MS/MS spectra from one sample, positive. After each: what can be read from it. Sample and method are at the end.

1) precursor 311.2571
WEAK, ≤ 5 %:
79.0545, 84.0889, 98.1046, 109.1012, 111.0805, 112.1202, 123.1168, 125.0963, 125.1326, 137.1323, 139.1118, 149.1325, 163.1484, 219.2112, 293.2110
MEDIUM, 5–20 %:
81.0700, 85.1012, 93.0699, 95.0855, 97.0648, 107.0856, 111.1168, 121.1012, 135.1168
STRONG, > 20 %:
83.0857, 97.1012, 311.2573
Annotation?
Composition C19H35O3+; not identified further. Likely class: Glycerolipids. Estimated probability 1.00. RT = 304 s.
Annotated peaks: 79.0545 C6H7+ | 81.0700 C6H9+ | 83.0857 C6H11+ | 85.1012 C6H13+ | 93.0699 C7H9+ | 95.0855 C7H11+ | 97.0648 C6H9O+ | 97.1012 C7H13+ | 107.0856 C8H11+ | 109.1012 C8H13+ | 111.0805 C7H11O+ | 111.1168 C8H15+ | 121.1012 C9H13+ | 123.1168 C9H15+ | 125.0963 C8H13O+ | 125.1326 C9H17+ | 135.1168 C10H15+ | 149.1325 C11H17+ | 163.1484 C12H19+ | 311.2573 C19H35O3+ (precursor)

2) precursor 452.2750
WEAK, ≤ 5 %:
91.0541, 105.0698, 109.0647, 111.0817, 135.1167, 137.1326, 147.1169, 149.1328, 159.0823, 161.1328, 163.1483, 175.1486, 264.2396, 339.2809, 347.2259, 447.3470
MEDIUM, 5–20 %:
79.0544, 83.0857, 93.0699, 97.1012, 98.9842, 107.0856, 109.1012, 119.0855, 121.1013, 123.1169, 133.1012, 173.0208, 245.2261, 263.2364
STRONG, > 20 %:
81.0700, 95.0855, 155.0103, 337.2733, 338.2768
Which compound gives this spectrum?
Composition C21H43NO7P+; not identified further. Likely class: Glycerophospholipids. Estimated probability 0.99. RT = 311 s.
Annotated peaks: 79.0544 C6H7+ | 81.0700 C6H9+ | 83.0857 C6H11+ | 93.0699 C7H9+ | 95.0855 C7H11+ | 97.1012 C7H13+ | 98.9842 H4O4P+ | 105.0698 C8H9+ | 107.0856 C8H11+ | 109.1012 C8H13+ | 119.0855 C9H11+ | 121.1013 C9H13+ | 123.1169 C9H15+ | 133.1012 C10H13+ | 137.1326 C10H17+ | 147.1169 C11H15+ | 155.0103 C3H8O5P+ | 161.1328 C12H17+ | 173.0208 C3H10O6P+ | 245.2261 C18H29+ | 263.2364 C18H31O+

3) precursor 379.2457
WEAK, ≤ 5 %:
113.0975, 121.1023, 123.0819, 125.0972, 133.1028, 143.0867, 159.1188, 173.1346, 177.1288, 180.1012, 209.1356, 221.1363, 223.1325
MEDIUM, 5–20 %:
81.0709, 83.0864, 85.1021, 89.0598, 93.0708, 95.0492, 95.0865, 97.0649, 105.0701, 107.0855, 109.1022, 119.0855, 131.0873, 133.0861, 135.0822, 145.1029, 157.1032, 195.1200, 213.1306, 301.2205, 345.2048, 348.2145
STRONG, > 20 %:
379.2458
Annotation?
Ion C20H36NaO5+, likely [M+Na]+ of C20H36O5; structure open. Estimated probability 0.95. RT = 312 s.
Annotated peaks: 81.0709 C6H9+ | 83.0864 C6H11+ | 85.1021 C6H13+ | 93.0708 C7H9+ | 95.0492 C6H7O+ | 95.0865 C7H11+ | 97.0649 C6H9O+ | 105.0701 C8H9+ | 107.0855 C8H11+ | 109.1022 C8H13+ | 119.0855 C9H11+ | 125.0972 C8H13O+ | 223.1325 C13H19O3+ | 379.2458 C20H36NaO5+ (precursor)

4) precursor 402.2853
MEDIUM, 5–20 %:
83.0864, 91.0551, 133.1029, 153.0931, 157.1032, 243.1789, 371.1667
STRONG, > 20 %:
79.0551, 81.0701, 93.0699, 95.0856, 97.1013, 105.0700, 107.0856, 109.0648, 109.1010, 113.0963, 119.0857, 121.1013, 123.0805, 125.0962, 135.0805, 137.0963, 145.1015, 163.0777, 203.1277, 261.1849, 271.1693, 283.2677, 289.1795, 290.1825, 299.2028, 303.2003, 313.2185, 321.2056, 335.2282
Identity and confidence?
Composition C21H40NO6+; not identified further. Estimated probability 0.97. RT = 318 s.
Annotated peaks: 79.0551 C6H7+ | 81.0701 C6H9+ | 83.0864 C6H11+ | 91.0551 C7H7+ | 93.0699 C7H9+ | 95.0856 C7H11+ | 97.1013 C7H13+ | 105.0700 C8H9+ | 107.0856 C8H11+ | 109.0648 C7H9O+ | 109.1010 C8H13+ | 113.0963 C7H13O+ | 119.0857 C9H11+ | 121.1013 C9H13+ | 123.0805 C8H11O+ | 125.0962 C8H13O+ | 135.0805 C9H11O+ | 137.0963 C9H13O+ | 145.1015 C11H13+ | 203.1277 C10H19O4+ | 271.1693 C18H23O2+ | 289.1795 C18H25O3+ | 321.2056 C19H29O4+ (C2H11NO2 lost)

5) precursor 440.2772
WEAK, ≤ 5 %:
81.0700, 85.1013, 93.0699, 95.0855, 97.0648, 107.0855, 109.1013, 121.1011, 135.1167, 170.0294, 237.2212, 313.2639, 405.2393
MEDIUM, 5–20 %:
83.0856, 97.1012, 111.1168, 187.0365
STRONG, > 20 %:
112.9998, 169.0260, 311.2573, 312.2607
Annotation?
Ion C20H43NO7P+, likely [M+NH4]+ of C20H39O7P; structure open. Likely class: Glycerophospholipids. Estimated probability 0.93. RT = 319 s.
Candidates for C20H39O7P [M+NH4]+, with the chance of each: CCCCCCC=CCCCCCCCC(=O)OCC(O)COP(=O)(O)OC (in silico) (19%) | something else (81%)
Annotated peaks: 81.0700 C6H9+ | 83.0856 C6H11+ | 97.1012 C7H13+ | 111.1168 C8H15+ | 112.9998 CH6O4P+ | 121.1011 C9H13+ | 169.0260 C4H10O5P+ | 187.0365 C4H12O6P+ | 237.2212 C16H29O+ | 311.2573 C19H35O3+

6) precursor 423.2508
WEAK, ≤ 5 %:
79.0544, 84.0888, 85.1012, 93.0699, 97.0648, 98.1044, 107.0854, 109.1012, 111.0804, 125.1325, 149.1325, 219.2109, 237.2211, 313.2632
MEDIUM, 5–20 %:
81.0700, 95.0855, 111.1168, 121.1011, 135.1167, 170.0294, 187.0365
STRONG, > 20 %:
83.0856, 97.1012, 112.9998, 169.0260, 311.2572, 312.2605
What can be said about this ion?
Ion C20H40O7P+, likely [M+H]+ of C20H39O7P; structure open. Likely class: Glycerophospholipids. Estimated probability 0.94. RT = 320 s.
Candidates for C20H39O7P [M+H]+, with the chance of each: CCCCCCC=CCCCCCCCC(=O)OCC(O)COP(=O)(O)OC (in silico) (18%) | something else (82%)
Annotated peaks: 81.0700 C6H9+ | 83.0856 C6H11+ | 85.1012 C6H13+ | 93.0699 C7H9+ | 95.0855 C7H11+ | 97.1012 C7H13+ | 107.0854 C8H11+ | 109.1012 C8H13+ | 111.1168 C8H15+ | 112.9998 CH6O4P+ | 121.1011 C9H13+ | 135.1167 C10H15+ | 169.0260 C4H10O5P+ | 187.0365 C4H12O6P+ | 237.2211 C16H29O+ | 311.2572 C19H35O3+

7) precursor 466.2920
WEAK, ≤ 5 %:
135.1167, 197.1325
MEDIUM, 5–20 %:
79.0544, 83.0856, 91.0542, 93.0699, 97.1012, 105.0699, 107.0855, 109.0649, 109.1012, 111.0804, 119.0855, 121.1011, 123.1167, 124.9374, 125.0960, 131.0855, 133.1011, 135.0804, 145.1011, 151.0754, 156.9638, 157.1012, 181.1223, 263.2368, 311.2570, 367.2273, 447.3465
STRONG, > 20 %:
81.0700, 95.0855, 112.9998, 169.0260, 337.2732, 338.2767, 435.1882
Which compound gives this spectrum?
Ion C22H45NO7P+, likely [M+NH4]+ of C22H41O7P; structure open. Likely class: Glycerophospholipids. Estimated probability 0.93. RT = 323 s.
Candidates for C22H41O7P [M+NH4]+, with the chance of each: CCCCCC=CCC=CCCCCCCCC(=O)OCC(O)COP(=O)(O)OC (52%) | CCCCCC=CCC=CCCCCCCCC(=O)OC(CO)COP(=O)(O)OC (in silico) (4%) | something else (44%)
Annotated peaks: 79.0544 C6H7+ | 81.0700 C6H9+ | 83.0856 C6H11+ | 91.0542 C7H7+ | 93.0699 C7H9+ | 95.0855 C7H11+ | 97.1012 C7H13+ | 105.0699 C8H9+ | 107.0855 C8H11+ | 109.0649 C7H9O+ | 109.1012 C8H13+ | 111.0804 C7H11O+ | 112.9998 CH6O4P+ | 119.0855 C9H11+ | 121.1011 C9H13+ | 123.1167 C9H15+ | 125.0960 C8H13O+ | 131.0855 C10H11+ | 133.1011 C10H13+ | 135.0804 C9H11O+ | 135.1167 C10H15+ | 145.1011 C11H13+ | 151.0754 C9H11O2+ | 157.1012 C12H13+ | 169.0260 C4H10O5P+ | 181.1223 C11H17O2+ | 197.1325 C15H17+ | 263.2368 C18H31O+ | 311.2570 C19H35O3+ | 337.2732 C21H37O3+

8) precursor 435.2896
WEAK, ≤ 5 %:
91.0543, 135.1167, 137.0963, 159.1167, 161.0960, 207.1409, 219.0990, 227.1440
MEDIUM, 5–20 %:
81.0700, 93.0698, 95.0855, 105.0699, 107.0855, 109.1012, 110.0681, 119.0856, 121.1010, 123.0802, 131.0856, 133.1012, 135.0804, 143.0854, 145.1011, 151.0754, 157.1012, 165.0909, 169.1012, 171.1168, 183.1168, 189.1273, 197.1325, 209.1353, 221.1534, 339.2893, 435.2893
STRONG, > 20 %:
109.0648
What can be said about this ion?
Composition C29H39O3+; not identified further. Estimated probability 0.98. RT = 324 s.
Annotated peaks: 81.0700 C6H9+ | 93.0698 C7H9+ | 95.0855 C7H11+ | 105.0699 C8H9+ | 107.0855 C8H11+ | 109.0648 C7H9O+ | 109.1012 C8H13+ | 119.0856 C9H11+ | 121.1010 C9H13+ | 123.0802 C8H11O+ | 131.0856 C10H11+ | 133.1012 C10H13+ | 135.0804 C9H11O+ | 137.0963 C9H13O+ | 143.0854 C11H11+ | 145.1011 C11H13+ | 151.0754 C9H11O2+ | 157.1012 C12H13+ | 159.1167 C12H15+ | 161.0960 C11H13O+ | 165.0909 C10H13O2+ | 169.1012 C13H13+ | 171.1168 C13H15+ | 183.1168 C14H15+ | 189.1273 C13H17O+ | 197.1325 C15H17+ | 221.1534 C14H21O2+ | 227.1440 C16H19O+ | 435.2893 C29H39O3+ (precursor)

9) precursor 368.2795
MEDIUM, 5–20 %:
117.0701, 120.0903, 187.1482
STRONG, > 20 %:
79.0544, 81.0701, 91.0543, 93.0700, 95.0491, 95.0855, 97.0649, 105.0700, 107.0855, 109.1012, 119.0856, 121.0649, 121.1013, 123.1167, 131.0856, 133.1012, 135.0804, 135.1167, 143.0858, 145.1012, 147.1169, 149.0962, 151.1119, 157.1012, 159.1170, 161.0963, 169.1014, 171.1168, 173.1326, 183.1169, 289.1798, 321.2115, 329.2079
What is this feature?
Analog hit: 7-hydroxy-1,4a-dimethyl-9-oxo-7-propan-2-yl-2,3,4,4b,5,6,10,10a-octahydrophenanthrene-1-carboxylic acid | CC(C)C1(O)C=C2C(=O)CC3C(C)(C(=O)O)CCCC3(C)C2CC1 | [M+NH4]+ | delta +16.0313 | +CH4. So [M+NH4]+ of C21H34O4. The formula is firmer than the structure. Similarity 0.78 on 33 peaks. RT = 326 s.
Annotated peaks: 79.0544 C6H7+ | 81.0701 C6H9+ | 91.0543 C7H7+ | 93.0700 C7H9+ | 95.0491 C6H7O+ | 95.0855 C7H11+ | 97.0649 C6H9O+ | 105.0700 C8H9+ | 107.0855 C8H11+ | 109.1012 C8H13+ | 117.0701 C9H9+ | 119.0856 C9H11+ | 121.0649 C8H9O+ | 121.1013 C9H13+ | 123.1167 C9H15+ | 131.0856 C10H11+ | 133.1012 C10H13+ | 135.0804 C9H11O+ | 135.1167 C10H15+ | 143.0858 C11H11+ | 145.1012 C11H13+ | 147.1169 C11H15+ | 149.0962 C10H13O+ | 151.1119 C10H15O+ | 157.1012 C12H13+ | 159.1170 C12H15+ | 169.1014 C13H13+ | 171.1168 C13H15+ | 173.1326 C13H17+ | 183.1169 C14H15+ | 187.1482 C14H19+

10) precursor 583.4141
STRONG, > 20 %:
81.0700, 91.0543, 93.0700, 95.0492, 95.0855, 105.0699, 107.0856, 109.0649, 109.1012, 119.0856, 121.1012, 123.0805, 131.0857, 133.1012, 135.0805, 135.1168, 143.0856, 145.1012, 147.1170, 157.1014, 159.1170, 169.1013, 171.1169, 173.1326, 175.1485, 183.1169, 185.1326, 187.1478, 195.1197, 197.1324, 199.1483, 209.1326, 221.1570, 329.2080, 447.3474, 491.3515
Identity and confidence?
Ion formula probably C40H55O3+. Estimated probability 0.57. RT = 329 s.
Annotated peaks: 81.0700 C6H9+ | 91.0543 C7H7+ | 93.0700 C7H9+ | 95.0492 C6H7O+ | 95.0855 C7H11+ | 105.0699 C8H9+ | 107.0856 C8H11+ | 109.0649 C7H9O+ | 109.1012 C8H13+ | 119.0856 C9H11+ | 121.1012 C9H13+ | 123.0805 C8H11O+ | 131.0857 C10H11+ | 133.1012 C10H13+ | 135.0805 C9H11O+ | 135.1168 C10H15+ | 143.0856 C11H11+ | 145.1012 C11H13+ | 147.1170 C11H15+ | 157.1014 C12H13+ | 159.1170 C12H15+ | 169.1013 C13H13+ | 171.1169 C13H15+ | 173.1326 C13H17+ | 175.1485 C13H19+ | 183.1169 C14H15+ | 185.1326 C14H17+ | 187.1478 C14H19+ | 197.1324 C15H17+ | 199.1483 C15H19+ | 209.1326 C16H17+ | 491.3515 C33H47O3+ (C7H8 lost)

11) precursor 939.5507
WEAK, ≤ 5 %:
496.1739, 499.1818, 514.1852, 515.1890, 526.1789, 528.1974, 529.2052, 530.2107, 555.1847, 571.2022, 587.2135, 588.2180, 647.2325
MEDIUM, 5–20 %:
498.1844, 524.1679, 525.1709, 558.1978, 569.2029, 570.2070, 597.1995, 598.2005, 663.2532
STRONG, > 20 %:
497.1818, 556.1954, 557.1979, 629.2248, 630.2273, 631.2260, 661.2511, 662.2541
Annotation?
No confident match or formula. RT = 329 s

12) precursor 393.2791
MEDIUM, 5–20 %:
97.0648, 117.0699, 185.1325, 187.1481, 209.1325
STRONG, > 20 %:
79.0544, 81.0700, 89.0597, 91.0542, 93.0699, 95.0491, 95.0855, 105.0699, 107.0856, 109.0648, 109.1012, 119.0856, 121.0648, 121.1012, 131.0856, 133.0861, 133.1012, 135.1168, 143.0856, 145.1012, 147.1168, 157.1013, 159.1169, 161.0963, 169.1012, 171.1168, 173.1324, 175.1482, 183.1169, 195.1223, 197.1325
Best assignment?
Ion C27H37O2+, likely [M+H]+ of C27H36O2; structure open. Likely class: Prenol lipids. Estimated probability 0.75. RT = 331 s.
Candidates for C27H36O2 [M+H]+, with the chance of each: 3-hydroxy-10'-apo-alpha-carotenal, CC(C=CC=O)=CC=CC=C(C)C=CC=C(C)C=CC1C(C)=CC(O)CC1(C)C (37%) | something else (63%)
Annotated peaks: 79.0544 C6H7+ | 81.0700 C6H9+ | 91.0542 C7H7+ | 93.0699 C7H9+ | 95.0491 C6H7O+ | 95.0855 C7H11+ | 97.0648 C6H9O+ | 105.0699 C8H9+ | 107.0856 C8H11+ | 109.0648 C7H9O+ | 109.1012 C8H13+ | 117.0699 C9H9+ | 119.0856 C9H11+ | 121.0648 C8H9O+ | 121.1012 C9H13+ | 131.0856 C10H11+ | 133.1012 C10H13+ | 135.1168 C10H15+ | 143.0856 C11H11+ | 145.1012 C11H13+ | 147.1168 C11H15+ | 157.1013 C12H13+ | 159.1169 C12H15+ | 161.0963 C11H13O+ | 169.1012 C13H13+ | 171.1168 C13H15+ | 173.1324 C13H17+ | 175.1482 C13H19+ | 183.1169 C14H15+ | 185.1325 C14H17+ | 187.1481 C14H19+ | 197.1325 C15H17+ | 209.1325 C16H17+

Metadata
Organism: Zea mays with Bacillus subtilis
Instrument: Q-Exactive
Study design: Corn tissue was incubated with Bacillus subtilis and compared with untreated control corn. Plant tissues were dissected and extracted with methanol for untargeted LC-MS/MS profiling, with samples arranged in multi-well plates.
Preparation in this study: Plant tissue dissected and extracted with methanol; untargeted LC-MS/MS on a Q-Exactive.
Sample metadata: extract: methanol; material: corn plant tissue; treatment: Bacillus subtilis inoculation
Dataset: Corn-Bacillus Interaction V
